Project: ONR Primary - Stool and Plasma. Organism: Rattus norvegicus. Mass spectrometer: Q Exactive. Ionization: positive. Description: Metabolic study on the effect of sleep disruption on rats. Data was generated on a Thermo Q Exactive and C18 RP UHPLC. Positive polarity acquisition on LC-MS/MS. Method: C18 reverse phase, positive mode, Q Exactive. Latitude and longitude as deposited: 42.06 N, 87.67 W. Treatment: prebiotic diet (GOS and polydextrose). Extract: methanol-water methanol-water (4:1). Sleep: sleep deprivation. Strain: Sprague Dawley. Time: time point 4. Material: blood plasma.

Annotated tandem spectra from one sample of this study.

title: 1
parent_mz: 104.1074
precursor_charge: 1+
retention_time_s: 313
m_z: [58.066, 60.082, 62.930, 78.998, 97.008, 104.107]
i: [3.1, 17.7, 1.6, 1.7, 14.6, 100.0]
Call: Fragments: 60.082 C3H10N+, 58.066 C3H8N+. Ion formula C5H14NO+; adduct and structure open. Likely class: Organonitrogen compounds. Possibly formed in the source. (p = 1.00)

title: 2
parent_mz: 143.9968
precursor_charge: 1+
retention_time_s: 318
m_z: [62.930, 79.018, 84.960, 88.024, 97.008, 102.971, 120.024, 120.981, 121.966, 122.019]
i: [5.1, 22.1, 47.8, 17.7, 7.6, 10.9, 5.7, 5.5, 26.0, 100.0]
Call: Unassigned.

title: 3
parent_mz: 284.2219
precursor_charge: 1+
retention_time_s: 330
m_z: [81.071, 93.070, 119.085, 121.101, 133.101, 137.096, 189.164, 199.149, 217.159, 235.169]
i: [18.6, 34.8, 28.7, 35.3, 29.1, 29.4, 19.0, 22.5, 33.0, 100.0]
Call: Fragment formulas: 235.169 C15H23O2+, 121.101 C9H13+, 93.070 C7H9+. Level 3: related to the [M+NH4]+ ion of ilicic acid, C=C(C(=O)O)C1CCC2(C)CCCC(C)(O)C2C1, with +CH2 (+14.0157 Da). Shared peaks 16, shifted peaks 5. Formula C16H26O3, [M+NH4]+. The link is tentative.

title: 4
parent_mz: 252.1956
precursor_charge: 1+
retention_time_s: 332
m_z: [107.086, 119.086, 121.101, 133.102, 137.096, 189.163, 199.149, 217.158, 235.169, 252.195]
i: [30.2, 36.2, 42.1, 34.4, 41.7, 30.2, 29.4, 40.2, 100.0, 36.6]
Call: Ion formula C15H26NO2+; adduct and structure open. (p = 1.00)

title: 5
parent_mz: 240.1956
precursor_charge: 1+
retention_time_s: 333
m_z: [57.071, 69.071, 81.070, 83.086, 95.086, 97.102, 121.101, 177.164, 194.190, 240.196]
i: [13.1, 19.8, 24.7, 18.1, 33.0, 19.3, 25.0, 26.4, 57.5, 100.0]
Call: Fragments: 194.190 C13H24N+, 177.164 C13H21+, 121.101 C9H13+, 95.086 C7H11+. Ion formula C14H26NO2+; adduct and structure open. (p = 1.00).
Candidates, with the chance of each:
14-amino-14-oxotetradecanoic acid, NC(=O)CCCCCCCCCCCCC(=O)O as [M+H-H2O]+ (in silico): 11%
azacyclopentadecane-2,15-dione, O=C1CCCCCCCCCCCCC(=O)N1 as [M+H]+: 9%
13-cyanotridecanoic acid, N#CCCCCCCCCCCCCC(=O)O as [M+H]+: 5%
something else: 75%

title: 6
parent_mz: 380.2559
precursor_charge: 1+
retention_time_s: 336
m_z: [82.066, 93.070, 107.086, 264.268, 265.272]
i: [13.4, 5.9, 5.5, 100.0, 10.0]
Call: Fragments: 107.086 C8H11+, 93.070 C7H9+, 82.066 C5H8N+. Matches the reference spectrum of SPBP 18:1;O2: C18H38NO5P, ion [M+H]+. Belongs to sphingoid base phosphate.

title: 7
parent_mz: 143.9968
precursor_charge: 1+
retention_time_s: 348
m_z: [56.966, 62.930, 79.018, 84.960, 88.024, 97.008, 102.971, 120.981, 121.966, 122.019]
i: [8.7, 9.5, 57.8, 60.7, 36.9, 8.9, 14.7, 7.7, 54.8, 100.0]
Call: No annotation.

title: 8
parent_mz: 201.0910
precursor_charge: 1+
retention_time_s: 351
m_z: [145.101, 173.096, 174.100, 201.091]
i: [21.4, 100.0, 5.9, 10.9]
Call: Assigned ions: 173.096 C12H13O+, 145.101 C11H13+. Ion formula C13H13O2+; adduct and structure open. (p = 0.99)

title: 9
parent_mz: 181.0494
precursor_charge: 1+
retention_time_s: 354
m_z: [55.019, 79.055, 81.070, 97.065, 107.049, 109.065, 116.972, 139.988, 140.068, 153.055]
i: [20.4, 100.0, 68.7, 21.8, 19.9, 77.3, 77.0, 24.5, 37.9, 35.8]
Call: Peaks explained: 153.055 C8H9O3+, 109.065 C7H9O+, 97.065 C6H9O+, 81.070 C6H9+, 79.055 C6H7+, 55.019 C3H3O+. Ion formula C9H9O4+; adduct and structure open. (p = 0.99)

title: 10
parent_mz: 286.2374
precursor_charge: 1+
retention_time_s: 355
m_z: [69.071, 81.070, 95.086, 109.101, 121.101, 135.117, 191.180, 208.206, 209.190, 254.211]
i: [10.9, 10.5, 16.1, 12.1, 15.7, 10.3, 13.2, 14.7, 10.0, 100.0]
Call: Assigned ions: 254.211 C15H28NO2+, 121.101 C9H13+, 95.086 C7H11+. C16H32NO3+; most likely C16H31NO3 as [M+H]+. No structure assigned. (p = 0.96)

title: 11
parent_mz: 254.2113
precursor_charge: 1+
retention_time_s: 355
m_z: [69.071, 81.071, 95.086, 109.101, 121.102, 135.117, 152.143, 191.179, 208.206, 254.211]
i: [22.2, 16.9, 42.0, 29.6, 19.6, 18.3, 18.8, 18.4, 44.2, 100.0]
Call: Ion formula C15H28NO2+; adduct and structure open. (p = 0.99)

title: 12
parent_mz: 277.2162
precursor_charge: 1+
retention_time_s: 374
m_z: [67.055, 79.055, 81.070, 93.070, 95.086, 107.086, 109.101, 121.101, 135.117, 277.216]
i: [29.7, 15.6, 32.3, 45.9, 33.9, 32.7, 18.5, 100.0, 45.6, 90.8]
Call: Peaks explained: 135.117 C10H15+, 121.101 C9H13+, 107.086 C8H11+, 95.086 C7H11+, 93.070 C7H9+, 81.070 C6H9+. C18H30O3, seen as [M+H-H2O]+: FA 18:3;O. Compound class: fatty acid.

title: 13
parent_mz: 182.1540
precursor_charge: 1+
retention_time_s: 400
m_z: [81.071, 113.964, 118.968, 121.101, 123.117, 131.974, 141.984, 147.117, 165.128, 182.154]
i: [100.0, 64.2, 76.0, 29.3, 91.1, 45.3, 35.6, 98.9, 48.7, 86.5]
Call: Main product ions: 165.128 C11H17O+, 147.117 C11H15+, 123.117 C9H15+, 81.071 C6H9+. Ion formula C11H20NO+; adduct and structure open. (p = 0.97)

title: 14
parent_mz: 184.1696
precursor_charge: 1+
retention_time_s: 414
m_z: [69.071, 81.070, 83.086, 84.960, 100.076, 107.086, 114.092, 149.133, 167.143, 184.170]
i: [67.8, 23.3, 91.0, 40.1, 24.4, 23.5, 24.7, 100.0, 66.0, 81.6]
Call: Fragments: 149.133 C11H17+, 83.086 C6H11+, 69.071 C5H9+. Ion formula C11H22NO+; adduct and structure open. (p = 0.99).
Candidates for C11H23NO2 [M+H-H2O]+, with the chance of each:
3-hydroxyundecanamide, CCCCCCCCC(O)CC(N)=O: 23%
something else: 77%

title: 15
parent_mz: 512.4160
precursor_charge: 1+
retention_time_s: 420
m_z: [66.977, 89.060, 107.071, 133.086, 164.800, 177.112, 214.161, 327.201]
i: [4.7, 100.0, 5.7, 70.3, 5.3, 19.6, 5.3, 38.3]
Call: Fragment formulas: 327.201 C14H31O8+, 177.112 C8H17O4+, 133.086 C6H13O3+, 89.060 C4H9O2+. C26H58NO8+; most likely C26H54O8 as [M+NH4]+. No structure assigned. Likely class: Organooxygen compounds. (p = 0.96).
Candidates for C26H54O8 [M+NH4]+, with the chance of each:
Dodecylheptaglycol, CCCCCCCCCCCCOCCOCCOCCOCCOCCOCCOCCO: 30%
CCCCCCCCCCC(C)OCCOCCOCCOCCOCCOCCOCCO (in silico): 5%
something else: 65%

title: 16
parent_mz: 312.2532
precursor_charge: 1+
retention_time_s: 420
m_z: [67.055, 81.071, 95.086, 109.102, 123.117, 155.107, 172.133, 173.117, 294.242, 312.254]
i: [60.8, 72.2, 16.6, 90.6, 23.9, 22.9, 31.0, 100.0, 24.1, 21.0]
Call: Fragments: 173.117 C9H17O3+, 172.133 C9H18NO2+, 123.117 C9H15+, 109.102 C8H13+, 81.071 C6H9+, 67.055 C5H7+. Ion formula C18H34NO3+; adduct and structure open. (p = 0.95)

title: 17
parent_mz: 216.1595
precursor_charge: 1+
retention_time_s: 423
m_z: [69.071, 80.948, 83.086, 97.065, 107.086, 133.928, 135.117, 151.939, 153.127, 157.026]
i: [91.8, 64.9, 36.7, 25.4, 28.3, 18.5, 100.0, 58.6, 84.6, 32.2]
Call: Fragments: 153.127 C10H17O+, 135.117 C10H15+, 69.071 C5H9+. Ion formula C11H22NO3+; adduct and structure open. (p = 0.99)

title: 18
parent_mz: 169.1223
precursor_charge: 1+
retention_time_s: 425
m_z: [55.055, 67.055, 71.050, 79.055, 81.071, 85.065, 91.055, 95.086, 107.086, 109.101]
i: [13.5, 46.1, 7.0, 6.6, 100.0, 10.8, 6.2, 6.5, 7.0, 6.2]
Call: Ion formula C10H17O2+; adduct and structure open. (p = 1.00)

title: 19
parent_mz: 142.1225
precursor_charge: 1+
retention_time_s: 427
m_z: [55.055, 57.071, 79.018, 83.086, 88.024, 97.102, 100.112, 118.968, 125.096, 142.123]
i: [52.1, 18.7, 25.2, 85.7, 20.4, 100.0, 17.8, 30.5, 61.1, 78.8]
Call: Assigned ions: 125.096 C8H13O+, 100.112 C6H14N+, 97.102 C7H13+, 83.086 C6H11+, 57.071 C4H9+, 55.055 C4H7+. Ion formula C8H16NO+; adduct and structure open. (p = 1.00)

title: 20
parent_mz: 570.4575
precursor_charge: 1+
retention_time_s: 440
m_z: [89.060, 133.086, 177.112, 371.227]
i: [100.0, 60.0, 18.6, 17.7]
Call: Fragment formulas: 177.112 C8H17O4+, 133.086 C6H13O3+, 89.060 C4H9O2+. C29H64NO9+; most likely C29H60O9 as [M+NH4]+. No structure assigned. Likely class: Organooxygen compounds. (p = 0.96).
Candidates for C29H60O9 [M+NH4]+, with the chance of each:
CCCCCCCCCCCC(C)OCCOCCOCCOCCOCCOCCOCCOCCO: 26%
CCCCCCCCCCCCCOCCOCCOCCOCCOCCOCCOCCOCCO: 14%
CCCCCCCCCCC(CC)OCCOCCOCCOCCOCCOCCOCCOCCO (in silico): 4%
CCCCCCC(CCCCCC)OCCOCCOCCOCCOCCOCCOCCOCCO (in silico): 3%
something else: 53%

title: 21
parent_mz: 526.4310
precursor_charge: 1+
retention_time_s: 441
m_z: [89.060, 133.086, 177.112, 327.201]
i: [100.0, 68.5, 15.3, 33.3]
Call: C27H60NO8+; most likely C27H56O8 as [M+NH4]+. No structure assigned. Likely class: Organooxygen compounds. (p = 0.98).
Candidates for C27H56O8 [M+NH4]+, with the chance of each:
CCCCCCCCCCCCCOCCOCCOCCOCCOCCOCCOCCO: 19%
CCCCCCCCCCCC(C)OCCOCCOCCOCCOCCOCCOCCO (in silico): 10%
something else: 71%

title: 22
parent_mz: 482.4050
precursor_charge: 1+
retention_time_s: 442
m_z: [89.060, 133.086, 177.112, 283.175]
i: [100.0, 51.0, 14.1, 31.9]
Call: C25H56NO7+; most likely C25H52O7 as [M+NH4]+. No structure assigned. Likely class: Organooxygen compounds. (p = 0.92).
Candidates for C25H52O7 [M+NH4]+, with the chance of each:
CCCCCCCCCCCCCOCCOCCOCCOCCOCCOCCO: 28%
CCCCCCCCCCCC(C)OCCOCCOCCOCCOCCOCCO (in silico): 6%
something else: 66%

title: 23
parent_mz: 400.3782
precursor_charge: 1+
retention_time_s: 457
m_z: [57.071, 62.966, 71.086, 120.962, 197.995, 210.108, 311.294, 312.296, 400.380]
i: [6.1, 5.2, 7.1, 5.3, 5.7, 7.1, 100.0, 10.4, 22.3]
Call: Fragment formulas: 311.294 C20H39O2+, 71.086 C5H11+, 57.071 C4H9+. Ion formula C24H50NO3+; adduct and structure open. (p = 0.98).
Candidates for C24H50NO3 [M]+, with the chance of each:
2-hydroxyethyl-dimethyl-(2-octadecanoyloxyethyl)azanium, CCCCCCCCCCCCCCCCCC(=O)OCC[N+](C)(C)CCO: 42%
something else: 58%

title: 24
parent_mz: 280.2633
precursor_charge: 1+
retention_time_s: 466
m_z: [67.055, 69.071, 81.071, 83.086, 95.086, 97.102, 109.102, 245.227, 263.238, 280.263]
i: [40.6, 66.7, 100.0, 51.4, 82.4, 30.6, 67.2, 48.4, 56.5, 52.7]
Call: Fragment formulas: 109.102 C8H13+, 95.086 C7H11+, 81.071 C6H9+. Ion formula C18H34NO+; adduct and structure open. Likely class: Fatty Acyls. Possibly formed in the source. (p = 1.00)

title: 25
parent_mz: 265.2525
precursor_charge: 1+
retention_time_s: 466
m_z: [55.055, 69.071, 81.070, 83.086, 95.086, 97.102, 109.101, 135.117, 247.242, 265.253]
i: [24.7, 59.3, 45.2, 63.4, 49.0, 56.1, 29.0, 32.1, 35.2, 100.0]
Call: Fragments: 83.086 C6H11+, 69.071 C5H9+. Ion formula C18H33O+; adduct and structure open. Likely class: Fatty Acyls. (p = 1.00)

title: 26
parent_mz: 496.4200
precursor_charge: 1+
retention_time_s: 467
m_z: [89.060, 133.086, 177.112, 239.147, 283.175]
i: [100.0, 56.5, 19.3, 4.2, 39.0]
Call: C26H58NO7+; most likely C26H54O7 as [M+NH4]+. No structure assigned. Likely class: Organooxygen compounds. (p = 0.92).
Candidates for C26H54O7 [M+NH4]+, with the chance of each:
3,6,9,12,15,18-Hexaoxadotriacontan-1-ol, CCCCCCCCCCCCCCOCCOCCOCCOCCOCCOCCO: 30%
CCCCCCCCCCCCC(C)OCCOCCOCCOCCOCCOCCO (in silico): 7%
something else: 63%

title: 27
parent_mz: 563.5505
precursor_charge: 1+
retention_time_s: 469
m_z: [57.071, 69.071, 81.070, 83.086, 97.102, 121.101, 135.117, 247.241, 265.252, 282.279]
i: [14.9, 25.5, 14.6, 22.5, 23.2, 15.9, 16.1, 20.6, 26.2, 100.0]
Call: Assigned ions: 282.279 C18H36NO+, 265.252 C18H33O+, 135.117 C10H15+, 97.102 C7H13+, 83.086 C6H11+, 69.071 C5H9+. Ion formula C36H71N2O2+; adduct and structure open. Likely class: Fatty Acyls. (p = 1.00)

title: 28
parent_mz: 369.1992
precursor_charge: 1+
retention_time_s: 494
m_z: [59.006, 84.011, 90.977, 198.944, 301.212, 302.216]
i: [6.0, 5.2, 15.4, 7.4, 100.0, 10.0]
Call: No confident match or formula.

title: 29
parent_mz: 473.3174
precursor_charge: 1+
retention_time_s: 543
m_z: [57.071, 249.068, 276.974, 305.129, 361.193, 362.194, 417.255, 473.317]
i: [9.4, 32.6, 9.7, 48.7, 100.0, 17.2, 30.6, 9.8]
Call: Main product ions: 417.255 C25H38O3P+, 361.193 C21H30O3P+, 249.068 C13H14O3P+. C29H46O3P+; most likely C29H45O3P as [M+H]+. No structure assigned. Likely class: Benzene and substituted derivatives. (p = 0.93).
Candidates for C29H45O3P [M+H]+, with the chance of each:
CC(C)(C)c1ccc(OP(C)(=O)Oc2ccc(C(C)(C)C)cc2C(C)(C)C)c(C(C)(C)C)c1: 25%
bis(2,4-ditert-butylphenyl) methyl phosphite, COP(Oc1ccc(C(C)(C)C)cc1C(C)(C)C)Oc1ccc(C(C)(C)C)cc1C(C)(C)C: 14%
Cc1cc(C(C)(C)C)c(OP(O)Oc2ccc(C(C)(C)C)cc2C(C)(C)C)c(C(C)(C)C)c1: 11%
something else: 50%
